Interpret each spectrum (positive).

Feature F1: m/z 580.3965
89.0591[18];
98.1046[13];
109.1021[14] "C8H13+";
127.1117[11] "C8H15O+";
132.1059[11];
170.1519[12];
183.1723[14] "C12H23O+";
229.0455[12] "C6H14O7P+";
257.2101[17] "C15H29O3+";
283.2621[100] "C18H35O2+";
284.2641[29];
346.1053[12];
433.3550[14];
439.3740[44] "C27H51O4+ loss of C2H8NO4P"
Interpretation: [M+H]+ of PE 24:0, C29H58NO8P (rule-based lipid annotation). Retention 8.8 min.

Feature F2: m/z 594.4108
97.1049[7];
121.1056[8];
155.1408[8];
166.1639[9];
198.1944[18];
265.2552[17];
299.2595[8];
313.2191[8];
313.2759[9];
339.2861[9] "C21H39O3+";
450.3742[7];
453.3911[100] "C28H53O4+ loss of C2H8NO4P";
454.3951[24];
454.4316[12]
Interpretation: Level 3: PE 25:0 | C30H60NO8P | [M+H]+. Retention 9.1 min.

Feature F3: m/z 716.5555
87.0463[21];
96.0908[22];
121.0990[21];
184.0721[100] "C5H15NO4P+";
236.2037[20];
239.2319[18];
285.2498[18];
325.2770[64];
326.2698[24] "C19H36NO3+";
339.2886[31] "C21H39O3+";
509.4064[19];
571.4744[20] "C37H63O4+ loss of C3H16NO3P";
577.5209[36] "C37H69O4+ loss of C3H10NO3P";
677.2991[20]
Interpretation: Lipid: PC O-32:2 (C40H78NO7P, [M+H]+). Retention 9.2 min.

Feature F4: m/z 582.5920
158.0175[12];
169.1214[13] "C10H17O2+";
184.8912[14];
197.0766[13];
281.2947[55] "C18H37N2+";
282.2790[100] "C18H36NO+";
283.2819[34];
289.1701[13];
299.3038[71] "C18H39N2O+";
371.1516[20];
422.2985[13];
537.5342[19] "C34H69N2O2+ loss of C2H7N";
538.5429[18];
559.8611[13]
Interpretation: Composition C36H76N3O2+; not identified further. This ion alone may not settle the call. (p = 0.94). Retention 10.5 min.

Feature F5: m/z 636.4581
90.9767[49];
95.0856[12] "C7H11+";
123.1109[10];
158.9641[37];
203.8791[10];
208.9687[13];
211.2047[12] "C14H27O+";
226.9501[95];
227.9565[14];
232.8940[9];
272.2286[13];
494.4232[17];
495.4369[100] "C31H59O4+ loss of C2H8NO4P";
496.4426[38]
Interpretation: PE 28:0, C33H66NO8P, [M+H]+; phosphatidylethanolamine by its class-specific fragments. Sum composition; the individual chains are not resolved. Retention 13.2 min.

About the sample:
Source given for the study: Homo sapiens
Mass spectrometer: maXis
Preparation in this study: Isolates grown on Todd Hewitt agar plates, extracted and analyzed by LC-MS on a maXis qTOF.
Medium: Todd Hewitt agar
Material: clinical isolate from cystic fibrosis patient
Title: CF Strains Todd Hewitt Agar
